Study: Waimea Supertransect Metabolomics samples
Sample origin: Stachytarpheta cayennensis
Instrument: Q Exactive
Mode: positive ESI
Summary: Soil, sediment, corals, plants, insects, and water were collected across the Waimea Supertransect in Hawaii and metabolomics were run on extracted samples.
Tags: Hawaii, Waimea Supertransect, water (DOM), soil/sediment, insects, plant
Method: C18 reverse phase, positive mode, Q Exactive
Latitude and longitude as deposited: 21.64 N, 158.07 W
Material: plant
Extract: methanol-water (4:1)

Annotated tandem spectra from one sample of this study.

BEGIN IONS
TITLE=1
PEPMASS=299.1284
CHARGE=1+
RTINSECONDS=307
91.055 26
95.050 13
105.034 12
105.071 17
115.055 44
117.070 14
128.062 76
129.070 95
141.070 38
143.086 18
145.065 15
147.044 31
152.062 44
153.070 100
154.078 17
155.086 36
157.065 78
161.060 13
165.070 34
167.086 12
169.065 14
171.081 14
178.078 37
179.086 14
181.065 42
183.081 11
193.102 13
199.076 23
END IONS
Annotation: Ion formula C18H19O4+; adduct and structure open.
Peak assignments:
91.055: C7H7+
95.050: C6H7O+
105.034: C7H5O+ (C11H14O3 lost)
105.071: C8H9+ (C10H10O4 lost)
115.055: C9H7+ (C9H12O4 lost)
117.070: C9H9+ (C9H10O4 lost)
128.062: C10H8+•
129.070: C10H9+ (C8H10O4 lost)
141.070: C11H9+ (C7H10O4 lost)
143.086: C11H11+ (C7H8O4 lost)
145.065: C10H9O+ (C8H10O3 lost)
147.044: C9H7O2+ (C9H12O2 lost)
152.062: C12H8+•
153.070: C12H9+ (C6H10O4 lost)
154.078: C12H10+•
155.086: C12H11+ (C6H8O4 lost)
157.065: C11H9O+ (C7H10O3 lost)
161.060: C10H9O2+ (C8H10O2 lost)
165.070: C13H9+ (C5H10O4 lost)
167.086: C13H11+ (C5H8O4 lost)
169.065: C12H9O+ (C6H10O3 lost)
171.081: C12H11O+ (C6H8O3 lost)
178.078: C14H10+•
179.086: C14H11+ (C4H8O4 lost)
181.065: C13H9O+ (C5H10O3 lost)
183.081: C13H11O+ (C5H8O3 lost)
193.102: C15H13+ (C3H6O4 lost)
199.076: C13H11O2+ (C5H8O2 lost)

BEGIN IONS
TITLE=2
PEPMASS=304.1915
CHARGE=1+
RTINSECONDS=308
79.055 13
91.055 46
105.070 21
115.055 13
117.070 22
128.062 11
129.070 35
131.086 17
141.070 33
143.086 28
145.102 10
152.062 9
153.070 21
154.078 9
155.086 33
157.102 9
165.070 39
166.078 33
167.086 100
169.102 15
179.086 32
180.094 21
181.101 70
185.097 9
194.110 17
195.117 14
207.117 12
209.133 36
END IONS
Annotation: C18H26NO3+; most likely C18H22O3 as [M+NH4]+. No structure assigned.
Peak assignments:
79.055: C6H7+
91.055: C7H7+
105.070: C8H9+ (C10H17NO3 lost)
115.055: C9H7+ (C9H19NO3 lost)
117.070: C9H9+ (C9H17NO3 lost)
128.062: C10H8+•
129.070: C10H9+ (C8H17NO3 lost)
131.086: C10H11+ (C8H15NO3 lost)
141.070: C11H9+ (C7H17NO3 lost)
143.086: C11H11+ (C7H15NO3 lost)
145.102: C11H13+ (C7H13NO3 lost)
153.070: C12H9+ (C6H17NO3 lost)
155.086: C12H11+ (C6H15NO3 lost)
157.102: C12H13+ (C6H13NO3 lost)
165.070: C13H9+ (C5H17NO3 lost)
166.078: C13H10+•
167.086: C13H11+ (C5H15NO3 lost)
169.102: C13H13+ (C5H13NO3 lost)
185.097: C13H13O+ (C5H13NO2 lost)
194.110: C15H14+•
207.117: C16H15+ (C2H11NO3 lost)
209.133: C16H17+ (C2H9NO3 lost)

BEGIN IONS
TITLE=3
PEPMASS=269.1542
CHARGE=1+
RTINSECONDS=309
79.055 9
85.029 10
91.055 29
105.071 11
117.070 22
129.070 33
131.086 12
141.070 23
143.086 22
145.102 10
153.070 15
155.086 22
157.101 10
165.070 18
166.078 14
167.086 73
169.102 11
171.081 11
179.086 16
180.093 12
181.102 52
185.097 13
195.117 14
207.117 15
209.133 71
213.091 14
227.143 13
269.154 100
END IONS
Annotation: Ion formula C18H21O2+; adduct and structure open.
Peak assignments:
79.055: C6H7+ (C12H14O2 lost)
85.029: C4H5O2+ (C14H16 lost)
91.055: C7H7+ (C11H14O2 lost)
105.071: C8H9+ (C10H12O2 lost)
117.070: C9H9+ (C9H12O2 lost)
129.070: C10H9+ (C8H12O2 lost)
131.086: C10H11+ (C8H10O2 lost)
141.070: C11H9+ (C7H12O2 lost)
143.086: C11H11+ (C7H10O2 lost)
145.102: C11H13+ (C7H8O2 lost)
153.070: C12H9+ (C6H12O2 lost)
155.086: C12H11+ (C6H10O2 lost)
157.101: C12H13+ (C6H8O2 lost)
165.070: C13H9+ (C5H12O2 lost)
166.078: C13H10+•
167.086: C13H11+ (C5H10O2 lost)
169.102: C13H13+ (C5H8O2 lost)
171.081: C12H11O+ (C6H10O lost)
179.086: C14H11+ (C4H10O2 lost)
180.093: C14H12+•
181.102: C14H13+ (C4H8O2 lost)
185.097: C13H13O+ (C5H8O lost)
195.117: C15H15+ (C3H6O2 lost)
207.117: C16H15+ (C2H6O2 lost)
209.133: C16H17+ (C2H4O2 lost)
213.091: C14H13O2+ (C4H8 lost)
227.143: C16H19O+ (C2H2O lost)
269.154: C18H21O2+ (precursor)

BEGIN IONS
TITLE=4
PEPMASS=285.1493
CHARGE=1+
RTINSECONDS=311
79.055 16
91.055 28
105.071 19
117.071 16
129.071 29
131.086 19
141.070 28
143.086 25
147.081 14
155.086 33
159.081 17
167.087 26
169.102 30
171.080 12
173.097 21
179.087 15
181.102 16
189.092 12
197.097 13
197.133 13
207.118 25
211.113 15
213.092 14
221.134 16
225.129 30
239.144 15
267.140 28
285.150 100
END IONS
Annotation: Ion formula C18H21O3+; adduct and structure open.
Peak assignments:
79.055: C6H7+
91.055: C7H7+ (C11H14O3 lost)
105.071: C8H9+ (C10H12O3 lost)
117.071: C9H9+ (C9H12O3 lost)
129.071: C10H9+ (C8H12O3 lost)
131.086: C10H11+ (C8H10O3 lost)
141.070: C11H9+ (C7H12O3 lost)
143.086: C11H11+ (C7H10O3 lost)
147.081: C10H11O+ (C8H10O2 lost)
155.086: C12H11+ (C6H10O3 lost)
159.081: C11H11O+ (C7H10O2 lost)
167.087: C13H11+ (C5H10O3 lost)
169.102: C13H13+ (C5H8O3 lost)
173.097: C12H13O+ (C6H8O2 lost)
179.087: C14H11+ (C4H10O3 lost)
181.102: C14H13+ (C4H8O3 lost)
189.092: C12H13O2+ (C6H8O lost)
197.097: C14H13O+ (C4H8O2 lost)
197.133: C15H17+ (C3H4O3 lost)
207.118: C16H15+ (C2H6O3 lost)
211.113: C15H15O+ (C3H6O2 lost)
213.092: C14H13O2+ (C4H8O lost)
221.134: C17H17+ (CH2O2 + H2O lost)
225.129: C16H17O+ (C2H4O2 lost)
239.144: C17H19O+ (CH2O2 lost)
267.140: C18H19O2+ (H2O lost)
285.150: C18H21O3+ (precursor)

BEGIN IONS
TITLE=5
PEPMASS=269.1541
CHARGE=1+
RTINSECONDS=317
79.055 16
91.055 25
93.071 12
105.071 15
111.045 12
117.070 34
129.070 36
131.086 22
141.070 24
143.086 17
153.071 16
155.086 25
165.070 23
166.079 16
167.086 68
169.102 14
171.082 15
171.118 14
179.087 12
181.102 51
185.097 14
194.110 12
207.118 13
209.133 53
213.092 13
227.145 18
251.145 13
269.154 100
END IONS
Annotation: Ion formula C18H21O2+; adduct and structure open.
Peak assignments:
79.055: C6H7+ (C12H14O2 lost)
91.055: C7H7+ (C11H14O2 lost)
93.071: C7H9+ (C11H12O2 lost)
105.071: C8H9+ (C10H12O2 lost)
111.045: C6H7O2+ (C12H14 lost)
117.070: C9H9+ (C9H12O2 lost)
129.070: C10H9+ (C8H12O2 lost)
131.086: C10H11+ (C8H10O2 lost)
141.070: C11H9+ (C7H12O2 lost)
143.086: C11H11+ (C7H10O2 lost)
153.071: C12H9+ (C6H12O2 lost)
155.086: C12H11+ (C6H10O2 lost)
165.070: C13H9+ (C5H12O2 lost)
166.079: C13H10+•
167.086: C13H11+ (C5H10O2 lost)
169.102: C13H13+ (C5H8O2 lost)
171.082: C12H11O+ (C6H10O lost)
171.118: C13H15+ (C5H6O2 lost)
179.087: C14H11+ (C4H10O2 lost)
181.102: C14H13+ (C4H8O2 lost)
185.097: C13H13O+ (C5H8O lost)
194.110: C15H14+•
207.118: C16H15+ (C2H6O2 lost)
209.133: C16H17+ (C2H4O2 lost)
213.092: C14H13O2+ (C4H8 lost)
227.145: C16H19O+ (C2H2O lost)
251.145: C18H19O+ (H2O lost)
269.154: C18H21O2+ (precursor)

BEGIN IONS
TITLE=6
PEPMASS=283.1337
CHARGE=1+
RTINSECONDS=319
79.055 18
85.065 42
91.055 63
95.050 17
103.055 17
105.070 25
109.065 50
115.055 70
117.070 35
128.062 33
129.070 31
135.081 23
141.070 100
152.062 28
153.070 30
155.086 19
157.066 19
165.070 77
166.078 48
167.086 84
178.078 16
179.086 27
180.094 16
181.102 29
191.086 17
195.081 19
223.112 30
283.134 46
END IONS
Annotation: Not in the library, but it fragments like trenbolone acetate (CC(=O)OC1CCC2C3CCC4=CC(=O)CCC4=C3C=CC12C) offset by -30.0470 = -C2H6. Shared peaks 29, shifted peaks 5. Likely C18H18O3, observed as [M+H]+. The formula is firmer than the structure.
Peak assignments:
79.055: C6H7+
91.055: C7H7+ (C11H12O3 lost)
95.050: C6H7O+ (C12H12O2 lost)
103.055: C8H7+ (C10H12O3 lost)
105.070: C8H9+ (C10H10O3 lost)
115.055: C9H7+ (C9H12O3 lost)
117.070: C9H9+ (C9H10O3 lost)
128.062: C10H8+•
129.070: C10H9+ (C8H10O3 lost)
141.070: C11H9+ (C7H10O3 lost)
152.062: C12H8+•
153.070: C12H9+ (C6H10O3 lost)
155.086: C12H11+ (C6H8O3 lost)
157.066: C11H9O+ (C7H10O2 lost)
165.070: C13H9+ (C5H10O3 lost)
166.078: C13H10+•
167.086: C13H11+ (C5H8O3 lost)
178.078: C14H10+•
179.086: C14H11+ (C4H8O3 lost)
181.102: C14H13+ (C4H6O3 lost)
191.086: C15H11+ (C3H8O3 lost)
195.081: C14H11O+ (C4H8O2 lost)
223.112: C16H15O+ (C2H4O2 lost)
283.134: C18H19O3+ (precursor)

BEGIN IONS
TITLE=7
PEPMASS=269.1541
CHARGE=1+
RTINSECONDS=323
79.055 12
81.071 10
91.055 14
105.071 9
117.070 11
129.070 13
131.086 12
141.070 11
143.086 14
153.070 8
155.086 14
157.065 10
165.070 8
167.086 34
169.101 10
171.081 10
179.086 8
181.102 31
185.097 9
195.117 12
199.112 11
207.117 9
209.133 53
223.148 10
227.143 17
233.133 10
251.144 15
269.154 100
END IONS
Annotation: Ion formula C18H21O2+; adduct and structure open.
Peak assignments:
79.055: C6H7+ (C12H14O2 lost)
81.071: C6H9+ (C12H12O2 lost)
91.055: C7H7+ (C11H14O2 lost)
105.071: C8H9+ (C10H12O2 lost)
117.070: C9H9+ (C9H12O2 lost)
129.070: C10H9+ (C8H12O2 lost)
131.086: C10H11+ (C8H10O2 lost)
141.070: C11H9+ (C7H12O2 lost)
143.086: C11H11+ (C7H10O2 lost)
153.070: C12H9+ (C6H12O2 lost)
155.086: C12H11+ (C6H10O2 lost)
157.065: C11H9O+ (C7H12O lost)
165.070: C13H9+ (C5H12O2 lost)
167.086: C13H11+ (C5H10O2 lost)
169.101: C13H13+ (C5H8O2 lost)
171.081: C12H11O+ (C6H10O lost)
179.086: C14H11+ (C4H10O2 lost)
181.102: C14H13+ (C4H8O2 lost)
185.097: C13H13O+ (C5H8O lost)
195.117: C15H15+ (C3H6O2 lost)
199.112: C14H15O+ (C4H6O lost)
207.117: C16H15+ (C2H6O2 lost)
209.133: C16H17+ (C2H4O2 lost)
223.148: C17H19+ (CH2O2 lost)
227.143: C16H19O+ (C2H2O lost)
233.133: C18H17+ (2 H2O lost)
251.144: C18H19O+ (H2O lost)
269.154: C18H21O2+ (precursor)

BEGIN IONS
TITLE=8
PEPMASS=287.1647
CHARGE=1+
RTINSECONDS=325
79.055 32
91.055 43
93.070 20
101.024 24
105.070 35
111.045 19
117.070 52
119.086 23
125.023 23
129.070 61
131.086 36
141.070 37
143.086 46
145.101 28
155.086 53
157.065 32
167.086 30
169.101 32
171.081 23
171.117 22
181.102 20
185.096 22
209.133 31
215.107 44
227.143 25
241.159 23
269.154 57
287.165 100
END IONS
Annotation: Ion formula C18H23O3+; adduct and structure open.
Peak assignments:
79.055: C6H7+
91.055: C7H7+ (C11H16O3 lost)
93.070: C7H9+ (C11H14O3 lost)
101.024: C4H5O3+ (C14H18 lost)
105.070: C8H9+ (C10H14O3 lost)
111.045: C6H7O2+ (C12H16O lost)
117.070: C9H9+ (C9H14O3 lost)
119.086: C9H11+ (C9H12O3 lost)
125.023: C6H5O3+ (C12H18 lost)
129.070: C10H9+ (C8H14O3 lost)
131.086: C10H11+ (C8H12O3 lost)
141.070: C11H9+ (C7H14O3 lost)
143.086: C11H11+ (C7H12O3 lost)
145.101: C11H13+ (C7H10O3 lost)
155.086: C12H11+ (C6H12O3 lost)
157.065: C11H9O+ (C7H14O2 lost)
167.086: C13H11+ (C5H12O3 lost)
169.101: C13H13+ (C5H10O3 lost)
171.081: C12H11O+ (C6H12O2 lost)
171.117: C13H15+ (C5H8O3 lost)
181.102: C14H13+ (C4H10O3 lost)
185.096: C13H13O+ (C5H10O2 lost)
209.133: C16H17+ (C2H6O3 lost)
215.107: C14H15O2+ (C4H8O lost)
241.159: C17H21O+ (CH2O2 lost)
269.154: C18H21O2+ (H2O lost)
287.165: C18H23O3+ (precursor)

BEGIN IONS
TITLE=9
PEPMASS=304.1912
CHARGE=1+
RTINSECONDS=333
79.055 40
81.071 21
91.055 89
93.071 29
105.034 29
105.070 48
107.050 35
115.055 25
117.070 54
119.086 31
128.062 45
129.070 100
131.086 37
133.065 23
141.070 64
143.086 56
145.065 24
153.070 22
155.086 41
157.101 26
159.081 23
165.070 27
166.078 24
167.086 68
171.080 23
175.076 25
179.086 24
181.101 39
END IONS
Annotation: C18H26NO3+; most likely C18H22O3 as [M+NH4]+. No structure assigned.
Peak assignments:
79.055: C6H7+
81.071: C6H9+
91.055: C7H7+
93.071: C7H9+
105.034: C7H5O+ (C11H21NO2 lost)
105.070: C8H9+ (C10H17NO3 lost)
107.050: C7H7O+ (C11H19NO2 lost)
115.055: C9H7+ (C9H19NO3 lost)
117.070: C9H9+ (C9H17NO3 lost)
119.086: C9H11+ (C9H15NO3 lost)
128.062: C10H8+•
129.070: C10H9+ (C8H17NO3 lost)
131.086: C10H11+ (C8H15NO3 lost)
133.065: C9H9O+ (C9H17NO2 lost)
141.070: C11H9+ (C7H17NO3 lost)
143.086: C11H11+ (C7H15NO3 lost)
145.065: C10H9O+ (C8H17NO2 lost)
153.070: C12H9+ (C6H17NO3 lost)
155.086: C12H11+ (C6H15NO3 lost)
157.101: C12H13+ (C6H13NO3 lost)
159.081: C11H11O+ (C7H15NO2 lost)
165.070: C13H9+ (C5H17NO3 lost)
166.078: C13H10+•
167.086: C13H11+ (C5H15NO3 lost)
171.080: C12H11O+ (C6H15NO2 lost)
175.076: C11H11O2+ (C7H15NO lost)

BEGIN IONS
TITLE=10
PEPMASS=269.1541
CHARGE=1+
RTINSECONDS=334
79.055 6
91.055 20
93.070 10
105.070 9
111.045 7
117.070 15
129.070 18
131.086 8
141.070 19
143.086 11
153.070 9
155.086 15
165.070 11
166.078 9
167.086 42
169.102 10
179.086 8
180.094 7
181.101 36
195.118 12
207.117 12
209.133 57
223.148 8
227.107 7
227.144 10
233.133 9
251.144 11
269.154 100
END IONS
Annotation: Ion formula C18H21O2+; adduct and structure open.
Peak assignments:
79.055: C6H7+ (C12H14O2 lost)
91.055: C7H7+ (C11H14O2 lost)
93.070: C7H9+ (C11H12O2 lost)
105.070: C8H9+ (C10H12O2 lost)
111.045: C6H7O2+ (C12H14 lost)
117.070: C9H9+ (C9H12O2 lost)
129.070: C10H9+ (C8H12O2 lost)
131.086: C10H11+ (C8H10O2 lost)
141.070: C11H9+ (C7H12O2 lost)
143.086: C11H11+ (C7H10O2 lost)
153.070: C12H9+ (C6H12O2 lost)
155.086: C12H11+ (C6H10O2 lost)
165.070: C13H9+ (C5H12O2 lost)
166.078: C13H10+•
167.086: C13H11+ (C5H10O2 lost)
169.102: C13H13+ (C5H8O2 lost)
179.086: C14H11+ (C4H10O2 lost)
180.094: C14H12+•
181.101: C14H13+ (C4H8O2 lost)
195.118: C15H15+ (C3H6O2 lost)
207.117: C16H15+ (C2H6O2 lost)
209.133: C16H17+ (C2H4O2 lost)
223.148: C17H19+ (CH2O2 lost)
227.107: C15H15O2+ (C3H6 lost)
227.144: C16H19O+ (C2H2O lost)
233.133: C18H17+ (2 H2O lost)
251.144: C18H19O+ (H2O lost)
269.154: C18H21O2+ (precursor)

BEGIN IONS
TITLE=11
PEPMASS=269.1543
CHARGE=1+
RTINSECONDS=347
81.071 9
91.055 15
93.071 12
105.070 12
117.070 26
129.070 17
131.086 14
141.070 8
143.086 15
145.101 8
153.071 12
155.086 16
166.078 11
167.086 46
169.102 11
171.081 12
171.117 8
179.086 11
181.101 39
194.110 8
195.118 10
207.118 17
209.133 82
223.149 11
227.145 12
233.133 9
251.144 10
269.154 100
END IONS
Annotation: Ion formula C18H21O2+; adduct and structure open.
Peak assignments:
81.071: C6H9+ (C12H12O2 lost)
91.055: C7H7+ (C11H14O2 lost)
93.071: C7H9+ (C11H12O2 lost)
105.070: C8H9+ (C10H12O2 lost)
117.070: C9H9+ (C9H12O2 lost)
129.070: C10H9+ (C8H12O2 lost)
131.086: C10H11+ (C8H10O2 lost)
141.070: C11H9+ (C7H12O2 lost)
143.086: C11H11+ (C7H10O2 lost)
145.101: C11H13+ (C7H8O2 lost)
153.071: C12H9+ (C6H12O2 lost)
155.086: C12H11+ (C6H10O2 lost)
166.078: C13H10+•
167.086: C13H11+ (C5H10O2 lost)
169.102: C13H13+ (C5H8O2 lost)
171.081: C12H11O+ (C6H10O lost)
171.117: C13H15+ (C5H6O2 lost)
179.086: C14H11+ (C4H10O2 lost)
181.101: C14H13+ (C4H8O2 lost)
194.110: C15H14+•
195.118: C15H15+ (C3H6O2 lost)
207.118: C16H15+ (C2H6O2 lost)
209.133: C16H17+ (C2H4O2 lost)
223.149: C17H19+ (CH2O2 lost)
227.145: C16H19O+ (C2H2O lost)
233.133: C18H17+ (2 H2O lost)
251.144: C18H19O+ (H2O lost)
269.154: C18H21O2+ (precursor)

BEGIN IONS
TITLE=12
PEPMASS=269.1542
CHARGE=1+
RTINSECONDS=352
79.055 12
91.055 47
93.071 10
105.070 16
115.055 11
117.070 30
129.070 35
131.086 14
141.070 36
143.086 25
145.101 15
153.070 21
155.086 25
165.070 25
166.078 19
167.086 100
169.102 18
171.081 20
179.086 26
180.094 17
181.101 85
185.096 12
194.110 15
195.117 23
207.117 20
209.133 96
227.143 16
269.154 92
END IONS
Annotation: Ion formula C18H21O2+; adduct and structure open.
Peak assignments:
79.055: C6H7+ (C12H14O2 lost)
91.055: C7H7+ (C11H14O2 lost)
93.071: C7H9+ (C11H12O2 lost)
105.070: C8H9+ (C10H12O2 lost)
115.055: C9H7+ (C9H14O2 lost)
117.070: C9H9+ (C9H12O2 lost)
129.070: C10H9+ (C8H12O2 lost)
131.086: C10H11+ (C8H10O2 lost)
141.070: C11H9+ (C7H12O2 lost)
143.086: C11H11+ (C7H10O2 lost)
145.101: C11H13+ (C7H8O2 lost)
153.070: C12H9+ (C6H12O2 lost)
155.086: C12H11+ (C6H10O2 lost)
165.070: C13H9+ (C5H12O2 lost)
166.078: C13H10+•
167.086: C13H11+ (C5H10O2 lost)
169.102: C13H13+ (C5H8O2 lost)
171.081: C12H11O+ (C6H10O lost)
179.086: C14H11+ (C4H10O2 lost)
180.094: C14H12+•
181.101: C14H13+ (C4H8O2 lost)
185.096: C13H13O+ (C5H8O lost)
194.110: C15H14+•
195.117: C15H15+ (C3H6O2 lost)
207.117: C16H15+ (C2H6O2 lost)
209.133: C16H17+ (C2H4O2 lost)
227.143: C16H19O+ (C2H2O lost)
269.154: C18H21O2+ (precursor)

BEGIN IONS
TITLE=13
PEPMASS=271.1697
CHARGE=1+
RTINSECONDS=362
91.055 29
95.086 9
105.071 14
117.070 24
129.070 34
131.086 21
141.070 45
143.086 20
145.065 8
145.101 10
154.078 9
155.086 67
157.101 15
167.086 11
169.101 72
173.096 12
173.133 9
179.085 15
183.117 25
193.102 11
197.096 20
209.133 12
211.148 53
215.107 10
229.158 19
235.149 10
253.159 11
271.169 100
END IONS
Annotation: Ion formula C18H23O2+; adduct and structure open.
Peak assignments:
91.055: C7H7+ (C11H16O2 lost)
95.086: C7H11+ (C11H12O2 lost)
105.071: C8H9+ (C10H14O2 lost)
117.070: C9H9+ (C9H14O2 lost)
129.070: C10H9+ (C8H14O2 lost)
131.086: C10H11+ (C8H12O2 lost)
141.070: C11H9+ (C7H14O2 lost)
143.086: C11H11+ (C7H12O2 lost)
145.065: C10H9O+ (C8H14O lost)
145.101: C11H13+ (C7H10O2 lost)
154.078: C12H10+•
155.086: C12H11+ (C6H12O2 lost)
157.101: C12H13+ (C6H10O2 lost)
167.086: C13H11+ (C5H12O2 lost)
169.101: C13H13+ (C5H10O2 lost)
173.096: C12H13O+ (C6H10O lost)
173.133: C13H17+ (C5H6O2 lost)
183.117: C14H15+ (C4H8O2 lost)
193.102: C15H13+ (C3H10O2 lost)
209.133: C16H17+ (C2H6O2 lost)
211.148: C16H19+ (C2H4O2 lost)
215.107: C14H15O2+ (C4H8 lost)
235.149: C18H19+ (2 H2O lost)
253.159: C18H21O+ (H2O lost)
271.169: C18H23O2+ (precursor)

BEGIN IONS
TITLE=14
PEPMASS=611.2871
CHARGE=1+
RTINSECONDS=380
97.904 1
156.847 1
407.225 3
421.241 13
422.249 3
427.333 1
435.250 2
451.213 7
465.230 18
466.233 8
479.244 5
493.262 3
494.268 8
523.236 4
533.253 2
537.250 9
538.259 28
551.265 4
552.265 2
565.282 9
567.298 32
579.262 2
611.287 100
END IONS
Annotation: C35H39N4O6+; most likely C35H38N4O6 as [M+H]+. No structure assigned.
Peak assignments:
422.249: C30H32NO+ (C5H7N3O5 lost)
479.244: C29H35O6+ (C6H4N4 lost)
523.236: C31H31N4O4+ (C4H8O2 lost)
537.250: C32H33N4O4+ (C3H6O2 lost)
538.259: C34H36NO5+ (CH3N3O lost)
565.282: C34H37N4O4+ (CH2O2 lost)
567.298: C34H39N4O4+ (CO2 lost)
579.262: C34H35N4O5+ (CH4O lost)
611.287: C35H39N4O6+ (precursor)
Chance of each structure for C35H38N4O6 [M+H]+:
6% CCC1=C(C)C2=NC1=CC1=NC(=C(CC(=O)OC)C3=NC(=CC4=NC(=C2)C(CC)=C4C)C(C)C3CCC(=O)O)C(C(=O)O)=C1C (in silico)
6% CCC1c2cc3[nH]c4c(c3C)C(=O)C(C(=O)O)c4c3nc(cc4[nH]c(cc(n2)C1C)c(C(C)=O)c4C)C(C)C3CCC(=O)OC
88% something else

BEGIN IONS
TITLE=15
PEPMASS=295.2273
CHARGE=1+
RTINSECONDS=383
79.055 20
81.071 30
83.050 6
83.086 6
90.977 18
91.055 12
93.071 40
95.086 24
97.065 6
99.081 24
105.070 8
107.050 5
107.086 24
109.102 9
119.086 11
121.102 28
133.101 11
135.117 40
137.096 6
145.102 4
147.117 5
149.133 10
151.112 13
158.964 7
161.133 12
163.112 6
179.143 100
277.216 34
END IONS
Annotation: C18H31O3+; most likely C18H30O3 as [M+H]+. No structure assigned.
Peak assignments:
79.055: C6H7+
81.071: C6H9+
83.050: C5H7O+
83.086: C6H11+
91.055: C7H7+
93.071: C7H9+
95.086: C7H11+
97.065: C6H9O+ (C12H22O2 lost)
99.081: C6H11O+ (C12H20O2 lost)
105.070: C8H9+ (C10H22O3 lost)
107.050: C7H7O+ (C11H24O2 lost)
107.086: C8H11+ (C10H20O3 lost)
109.102: C8H13+ (C10H18O3 lost)
119.086: C9H11+ (C9H20O3 lost)
121.102: C9H13+ (C9H18O3 lost)
133.101: C10H13+ (C8H18O3 lost)
135.117: C10H15+ (C8H16O3 lost)
137.096: C9H13O+ (C9H18O2 lost)
145.102: C11H13+ (C7H18O3 lost)
147.117: C11H15+ (C7H16O3 lost)
149.133: C11H17+ (C7H14O3 lost)
151.112: C10H15O+ (C8H16O2 lost)
161.133: C12H17+ (C6H14O3 lost)
163.112: C11H15O+ (C7H16O2 lost)
179.143: C12H19O+ (C6H12O2 lost)
277.216: C18H29O2+ (H2O lost)

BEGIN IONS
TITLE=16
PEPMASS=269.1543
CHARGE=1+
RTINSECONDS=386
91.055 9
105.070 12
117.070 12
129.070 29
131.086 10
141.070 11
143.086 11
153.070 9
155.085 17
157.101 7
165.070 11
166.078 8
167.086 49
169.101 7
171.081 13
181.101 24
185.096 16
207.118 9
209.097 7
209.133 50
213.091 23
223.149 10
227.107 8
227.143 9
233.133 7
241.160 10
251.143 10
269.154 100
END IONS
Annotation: Ion formula C18H21O2+; adduct and structure open.
Peak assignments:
91.055: C7H7+ (C11H14O2 lost)
105.070: C8H9+ (C10H12O2 lost)
117.070: C9H9+ (C9H12O2 lost)
129.070: C10H9+ (C8H12O2 lost)
131.086: C10H11+ (C8H10O2 lost)
141.070: C11H9+ (C7H12O2 lost)
143.086: C11H11+ (C7H10O2 lost)
153.070: C12H9+ (C6H12O2 lost)
155.085: C12H11+ (C6H10O2 lost)
157.101: C12H13+ (C6H8O2 lost)
165.070: C13H9+ (C5H12O2 lost)
166.078: C13H10+•
167.086: C13H11+ (C5H10O2 lost)
169.101: C13H13+ (C5H8O2 lost)
171.081: C12H11O+ (C6H10O lost)
181.101: C14H13+ (C4H8O2 lost)
185.096: C13H13O+ (C5H8O lost)
207.118: C16H15+ (C2H6O2 lost)
209.097: C15H13O+ (C3H8O lost)
209.133: C16H17+ (C2H4O2 lost)
213.091: C14H13O2+ (C4H8 lost)
223.149: C17H19+ (CH2O2 lost)
227.107: C15H15O2+ (C3H6 lost)
227.143: C16H19O+ (C2H2O lost)
233.133: C18H17+ (2 H2O lost)
241.160: C17H21O+ (CO lost)
251.143: C18H19O+ (H2O lost)
269.154: C18H21O2+ (precursor)

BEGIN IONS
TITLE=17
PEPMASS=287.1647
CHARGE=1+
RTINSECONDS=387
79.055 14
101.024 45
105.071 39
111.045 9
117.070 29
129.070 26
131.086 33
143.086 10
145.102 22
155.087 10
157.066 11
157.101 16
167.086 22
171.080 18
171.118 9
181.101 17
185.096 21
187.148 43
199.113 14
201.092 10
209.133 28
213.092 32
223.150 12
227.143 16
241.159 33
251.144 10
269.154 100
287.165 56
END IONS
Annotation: Ion formula C18H23O3+; adduct and structure open.
Peak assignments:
79.055: C6H7+
101.024: C4H5O3+ (C14H18 lost)
105.071: C8H9+ (C10H14O3 lost)
111.045: C6H7O2+ (C12H16O lost)
117.070: C9H9+ (C9H14O3 lost)
129.070: C10H9+ (C8H14O3 lost)
131.086: C10H11+ (C8H12O3 lost)
143.086: C11H11+ (C7H12O3 lost)
145.102: C11H13+ (C7H10O3 lost)
155.087: C12H11+ (C6H12O3 lost)
157.066: C11H9O+ (C7H14O2 lost)
157.101: C12H13+ (C6H10O3 lost)
167.086: C13H11+ (C5H12O3 lost)
171.080: C12H11O+ (C6H12O2 lost)
171.118: C13H15+ (C5H8O3 lost)
185.096: C13H13O+ (C5H10O2 lost)
187.148: C14H19+ (C4H4O3 lost)
199.113: C14H15O+ (C4H8O2 lost)
201.092: C13H13O2+ (C5H10O lost)
209.133: C16H17+ (C2H6O3 lost)
213.092: C14H13O2+ (C4H10O lost)
223.150: C17H19+ (CH2O2 + H2O lost)
241.159: C17H21O+ (CH2O2 lost)
251.144: C18H19O+ (2 H2O lost)
269.154: C18H21O2+ (H2O lost)
287.165: C18H23O3+ (precursor)

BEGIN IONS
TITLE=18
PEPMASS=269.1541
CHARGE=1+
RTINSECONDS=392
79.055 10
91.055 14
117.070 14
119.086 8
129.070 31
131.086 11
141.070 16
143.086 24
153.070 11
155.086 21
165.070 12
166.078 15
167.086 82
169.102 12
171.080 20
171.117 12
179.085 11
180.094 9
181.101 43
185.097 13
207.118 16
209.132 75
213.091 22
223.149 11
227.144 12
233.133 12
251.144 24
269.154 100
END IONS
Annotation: Ion formula C18H21O2+; adduct and structure open.
Peak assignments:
79.055: C6H7+ (C12H14O2 lost)
91.055: C7H7+ (C11H14O2 lost)
117.070: C9H9+ (C9H12O2 lost)
119.086: C9H11+ (C9H10O2 lost)
129.070: C10H9+ (C8H12O2 lost)
131.086: C10H11+ (C8H10O2 lost)
141.070: C11H9+ (C7H12O2 lost)
143.086: C11H11+ (C7H10O2 lost)
153.070: C12H9+ (C6H12O2 lost)
155.086: C12H11+ (C6H10O2 lost)
165.070: C13H9+ (C5H12O2 lost)
166.078: C13H10+•
167.086: C13H11+ (C5H10O2 lost)
169.102: C13H13+ (C5H8O2 lost)
171.080: C12H11O+ (C6H10O lost)
171.117: C13H15+ (C5H6O2 lost)
179.085: C14H11+ (C4H10O2 lost)
180.094: C14H12+•
181.101: C14H13+ (C4H8O2 lost)
185.097: C13H13O+ (C5H8O lost)
207.118: C16H15+ (C2H6O2 lost)
209.132: C16H17+ (C2H4O2 lost)
223.149: C17H19+ (CH2O2 lost)
227.144: C16H19O+ (C2H2O lost)
233.133: C18H17+ (2 H2O lost)
251.144: C18H19O+ (H2O lost)
269.154: C18H21O2+ (precursor)

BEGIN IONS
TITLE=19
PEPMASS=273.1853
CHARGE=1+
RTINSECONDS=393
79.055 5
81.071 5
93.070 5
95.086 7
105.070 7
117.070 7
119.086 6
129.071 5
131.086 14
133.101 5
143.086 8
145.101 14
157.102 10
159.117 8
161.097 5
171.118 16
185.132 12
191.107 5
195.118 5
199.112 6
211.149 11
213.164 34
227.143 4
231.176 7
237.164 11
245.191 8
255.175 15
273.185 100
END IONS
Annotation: Ion formula C18H25O2+; adduct and structure open.
Peak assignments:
79.055: C6H7+ (C12H18O2 lost)
81.071: C6H9+ (C12H16O2 lost)
93.070: C7H9+ (C11H16O2 lost)
95.086: C7H11+ (C11H14O2 lost)
105.070: C8H9+ (C10H16O2 lost)
117.070: C9H9+ (C9H16O2 lost)
119.086: C9H11+ (C9H14O2 lost)
129.071: C10H9+ (C8H16O2 lost)
131.086: C10H11+ (C8H14O2 lost)
133.101: C10H13+ (C8H12O2 lost)
143.086: C11H11+ (C7H14O2 lost)
145.101: C11H13+ (C7H12O2 lost)
157.102: C12H13+ (C6H12O2 lost)
159.117: C12H15+ (C6H10O2 lost)
161.097: C11H13O+ (C7H12O lost)
171.118: C13H15+ (C5H10O2 lost)
185.132: C14H17+ (C4H8O2 lost)
191.107: C12H15O2+ (C6H10 lost)
195.118: C15H15+ (C3H10O2 lost)
199.112: C14H15O+ (C4H10O lost)
211.149: C16H19+ (C2H6O2 lost)
213.164: C16H21+ (C2H4O2 lost)
231.176: C16H23O+ (C2H2O lost)
237.164: C18H21+ (2 H2O lost)
245.191: C17H25O+ (CO lost)
255.175: C18H23O+ (H2O lost)
273.185: C18H25O2+ (precursor)

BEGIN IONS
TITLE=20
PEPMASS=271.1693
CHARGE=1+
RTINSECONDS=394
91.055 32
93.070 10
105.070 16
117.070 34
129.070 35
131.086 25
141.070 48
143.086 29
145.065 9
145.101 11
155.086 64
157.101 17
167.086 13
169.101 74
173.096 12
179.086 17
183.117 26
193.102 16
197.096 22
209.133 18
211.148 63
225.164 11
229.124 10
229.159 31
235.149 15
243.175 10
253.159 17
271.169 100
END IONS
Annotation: Ion formula C18H23O2+; adduct and structure open.
Peak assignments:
91.055: C7H7+ (C11H16O2 lost)
93.070: C7H9+ (C11H14O2 lost)
105.070: C8H9+ (C10H14O2 lost)
117.070: C9H9+ (C9H14O2 lost)
129.070: C10H9+ (C8H14O2 lost)
131.086: C10H11+ (C8H12O2 lost)
141.070: C11H9+ (C7H14O2 lost)
143.086: C11H11+ (C7H12O2 lost)
145.065: C10H9O+ (C8H14O lost)
145.101: C11H13+ (C7H10O2 lost)
155.086: C12H11+ (C6H12O2 lost)
157.101: C12H13+ (C6H10O2 lost)
167.086: C13H11+ (C5H12O2 lost)
169.101: C13H13+ (C5H10O2 lost)
173.096: C12H13O+ (C6H10O lost)
183.117: C14H15+ (C4H8O2 lost)
193.102: C15H13+ (C3H10O2 lost)
197.096: C14H13O+ (C4H10O lost)
209.133: C16H17+ (C2H6O2 lost)
211.148: C16H19+ (C2H4O2 lost)
225.164: C17H21+ (CH2O2 lost)
229.124: C15H17O2+ (C3H6 lost)
229.159: C16H21O+ (C2H2O lost)
235.149: C18H19+ (2 H2O lost)
243.175: C17H23O+ (CO lost)
253.159: C18H21O+ (H2O lost)
271.169: C18H23O2+ (precursor)
